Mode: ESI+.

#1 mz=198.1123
107.0489:999[C7H7O+] 135.0435:480[C8H7O2+] 134.0599:464[C8H8NO+] 152.0703:444[C8H10NO2+] 106.0648:303[C7H8N+] 150.0548:166[C8H8NO2+] 109.0291:138[C6H5O2+] 79.0537:113[C6H7+] 105.0448:86 123.0455:85 94.0634:70 108.0521:68 95.0512:49 136.0490:41
-> Likely formula C10H15NO3 ([M+H]+, ion C10H16NO3+). Confidence 1.00. Observed at 0.5 min.
Structure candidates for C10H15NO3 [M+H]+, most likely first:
4-(2-amino-1-ethoxyethyl)benzene-1,2-diol, CCOC(CN)c1ccc(O)c(O)c1: 0.33
something else: 0.67

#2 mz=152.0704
107.0494:999[C7H7O+] 105.0450:535 134.0598:389[C8H8NO+] 106.0660:352[C7H8N+] 123.0425:258 95.0496:211[C6H7O+] 77.0390:205[C6H5+] 79.0549:164[C6H7+] 89.0395:138[C7H5+] 109.0279:136[C6H5O2+] 81.0348:122 135.0436:95[C8H7O2+] 108.0523:86 135.0655:70 110.0379:46
-> Composition C8H10NO2+; not identified further. Confidence 1.00. May be an in-source fragment of scan 1. Observed at 0.6 min.

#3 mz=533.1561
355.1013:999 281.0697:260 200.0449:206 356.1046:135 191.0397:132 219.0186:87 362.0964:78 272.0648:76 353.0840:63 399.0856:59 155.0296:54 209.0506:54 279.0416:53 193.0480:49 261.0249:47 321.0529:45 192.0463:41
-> Unassigned. Observed at 0.7 min.

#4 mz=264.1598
206.1174:999[C12H16NO2+] 177.0775:450[C10H11NO2+•] 207.1193:186 164.0718:116 146.0601:95[C9H8NO+] 98.9762:70 188.0679:62 178.0797:58 188.1072:47[C12H14NO+]
-> Composition C15H22NO3+; not identified further. Confidence 0.97. Observed at 0.9 min.
Structure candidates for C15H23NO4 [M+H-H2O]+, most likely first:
ethyl 4-[bis(2-hydroxypropyl)amino]benzoate, CCOC(=O)c1ccc(N(CC(C)O)CC(C)O)cc1: 0.30
something else: 0.70

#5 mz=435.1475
273.0947:999[C10H18NaO7+] 435.1488:566[precursor] 255.0841:377[C10H16NaO6+] 203.0520:193[C6H12NaO6+] 274.0989:94 134.0439:45 248.0802:43 256.0846:42
-> Likely formula C16H28O12 ([M+Na]+, ion C16H28NaO12+). Confidence 0.98. Observed at 1.1 min.

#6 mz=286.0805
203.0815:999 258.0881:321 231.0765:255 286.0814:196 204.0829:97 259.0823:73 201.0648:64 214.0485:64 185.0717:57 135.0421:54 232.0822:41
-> Unassigned. Observed at 2.5 min.

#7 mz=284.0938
131.0486:999[C9H7O+] 103.0541:196[C8H7+] 163.0751:151[C10H11O2+] 132.0527:132 203.0799:52 120.0800:42[C8H10N+]
-> Composition C13H18NO4S+; not identified further. Confidence 1.00. Observed at 2.8 min.

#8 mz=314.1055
161.0593:999[C10H9O2+] 133.0643:500[C9H9O+] 193.0860:225[C11H13O3+] 105.0702:175[C8H9+] 162.0629:101 143.0598:72 115.0544:57[C9H7+] 134.0675:50
-> Composition C14H20NO5S+; not identified further. Confidence 0.99. Observed at 3.1 min.

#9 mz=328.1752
135.1165:999[C10H15+] 310.1658:402[C16H24NO5+] 254.1021:233[C12H16NO5+] 136.1203:117 328.1748:98[precursor] 311.1700:77 107.0861:71[C8H11+] 188.0571:67 93.0707:48[C7H9+]
-> Likely formula C16H25NO6 ([M+H]+, ion C16H26NO6+). Confidence 0.88. Observed at 3.1 min.

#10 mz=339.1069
177.0548:999[C10H9O3+] 145.0290:495[C9H5O2+] 178.0570:110 149.0604:83[C9H9O2+] 117.0337:67[C8H5O+]
-> Composition C16H19O8+; not identified further. Confidence 0.99. Observed at 3.4 min.

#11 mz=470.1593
131.0489:999[C9H7O+] 163.0752:216[C10H11O2+] 179.0479:160[C5H11N2O3S+] 162.0215:113[C5H8NO3S+] 132.0522:109 103.0545:101[C8H7+] 308.0908:82 233.0587:72
-> Likely formula C20H27N3O8S ([M+H]+, ion C20H28N3O8S+). Confidence 0.99. Observed at 3.5 min.
Structure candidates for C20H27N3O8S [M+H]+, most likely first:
COc1cc(C=CCSCC(NC(=O)CCC(N)C(=O)O)C(=O)NCC(=O)O)ccc1O: 0.23
COc1cc(C=CCNC(CCC(=O)NC(CS)C(=O)NCC(=O)O)C(=O)O)ccc1O (in silico): 0.05
something else: 0.72

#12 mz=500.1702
161.0594:999[C10H9O2+] 193.0859:302[C11H13O3+] 133.0643:255[C9H9O+] 179.0481:164 162.0625:117 308.0907:115 162.0219:94[C5H8NO3S+] 105.0700:68[C8H9+] 215.0668:64[C8H11N2O5+] 233.0589:63 194.0889:40
-> Likely formula C21H29N3O9S ([M+H]+, ion C21H30N3O9S+). Confidence 0.99. Observed at 3.6 min.
Structure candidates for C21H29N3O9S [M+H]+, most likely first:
S-sinapylglutathione, COc1cc(C=CCSCC(NC(=O)CCC(N)C(=O)O)C(=O)NCC(=O)O)cc(OC)c1O: 0.43
sinapyl-glutathione, COc1cc(C=CCNC(CCC(=O)NC(CS)C(=O)NCC(=O)O)C(=O)O)cc(OC)c1O: 0.06
something else: 0.51

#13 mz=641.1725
333.0600:999[C16H13O8+] 334.0615:195 329.1584:109[C16H25O7+] 137.0596:45[C8H9O2+]
-> Composition C28H33O17+; not identified further. Confidence 0.94. Observed at 3.8 min.

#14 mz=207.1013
161.0595:999[C10H9O2+] 176.0828:595[C11H12O2+•] 133.0642:472[C9H9O+] 149.0590:163[C9H9O2+] 177.0547:141[C10H9O3+] 105.0691:140[C8H9+] 131.0484:114[C9H7O+] 175.0753:107[C11H11O2+] 115.0540:95[C9H7+] 145.0643:84[C10H9O+] 103.0545:81[C8H7+] 121.0648:80[C8H9O+] 162.0632:80 177.0866:79 129.0336:76[C9H5O+] 151.0754:62 163.0762:61[C10H11O2+] 134.0688:55 146.0717:50 147.0800:49[C10H11O+] 207.1003:47[precursor] 132.0529:43
-> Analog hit: 3,4,5-Trimethoxycinnamic acid | COc1cc(C=CC(=O)O)cc(OC)c1OC | [M+H-H2O]+ | delta -13.9793 | +H2 -O. That gives C12H15O3+. The scaffold is a hypothesis. Observed at 4.2 min.

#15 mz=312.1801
137.1322:999[C10H17+] 312.1803:984[precursor] 250.1796:410[C15H24NO2+] 140.0334:294[C6H6NO3+] 158.0445:274[C6H8NO4+] 95.0859:227[C7H11+] 81.0705:213[C6H9+] 176.0549:158[C6H10NO5+] 188.0561:120[C7H10NO5+] 294.1700:106[C16H24NO4+] 138.1363:100 128.0335:99[C5H6NO3+] 238.1437:93[C13H20NO3+] 156.0754:77 284.1844:77[C15H26NO4+] 224.1654:75[C13H22NO2+] 266.1741:70[C15H24NO3+] 112.0390:68[C5H6NO2+] 109.1007:62[C8H13+] 156.0289:58[C6H6NO4+] 251.1816:53 164.1426:53[C11H18N+]
-> Likely formula C16H25NO5 ([M+H]+, ion C16H26NO5+). Confidence 0.75. Observed at 4.3 min.

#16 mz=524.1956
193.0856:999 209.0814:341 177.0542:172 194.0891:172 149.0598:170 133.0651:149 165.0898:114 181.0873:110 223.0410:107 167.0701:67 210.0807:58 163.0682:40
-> No confident match or formula. Observed at 4.6 min.

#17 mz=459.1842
459.1832:999[precursor] 357.1156:414 283.1496:129 159.1017:108[C8H15O3+] 358.1188:75 329.1187:68[C13H22NaO8+] 335.1336:56[C14H23O9+] 195.0546:44 317.1255:43 325.1614:36[C15H26NaO6+] 177.0444:35 279.1119:33 313.1235:30 141.0157:28[C4H6NaO4+] 159.0306:26 233.0652:25[C9H13O7+] 243.1588:22[C13H23O4+] 215.0612:22 201.1094:21[C8H18NaO4+] 199.0216:21[C6H8NaO6+] 85.0668:20 284.1544:20
-> Likely formula C19H32O11 ([M+Na]+, ion C19H32NaO11+). Confidence 0.96. Observed at 5.0 min.

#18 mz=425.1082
177.0544:999[C10H9O3+] 145.0281:480[C9H5O2+] 178.0589:107 146.0334:74 149.0118:52 117.0336:42[C8H5O+]
-> Composition C19H21O11+; not identified further. Likely class: Cinnamic acids and derivatives. Confidence 0.99. Observed at 5.0 min.

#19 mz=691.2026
177.0543:999[C10H9O3+] 145.0282:167[C9H5O2+] 178.0576:102
-> Composition C36H35O14+; not identified further. Confidence 0.97. Observed at 5.1 min.

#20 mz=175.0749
133.0643:999[C9H9O+] 105.0696:622[C8H9+] 115.0530:172 103.0545:99[C8H7+] 79.0545:81[C6H7+] 131.0472:66 107.0498:48[C7H7O+] 134.0684:47 132.0588:40
-> Composition C11H11O2+; not identified further. Confidence 1.00. Observed at 5.6 min.

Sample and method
Source given for the study: food metagenome
Instrument: maXis
Setting: solid material, frozen
Food category: food_source_plant
Material: Banana_raw
Method: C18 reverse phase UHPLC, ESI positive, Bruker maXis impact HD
Extract: ethanol-water (19:1)
Data set: GFOP - Food - Beverage - Data set 1
Keywords: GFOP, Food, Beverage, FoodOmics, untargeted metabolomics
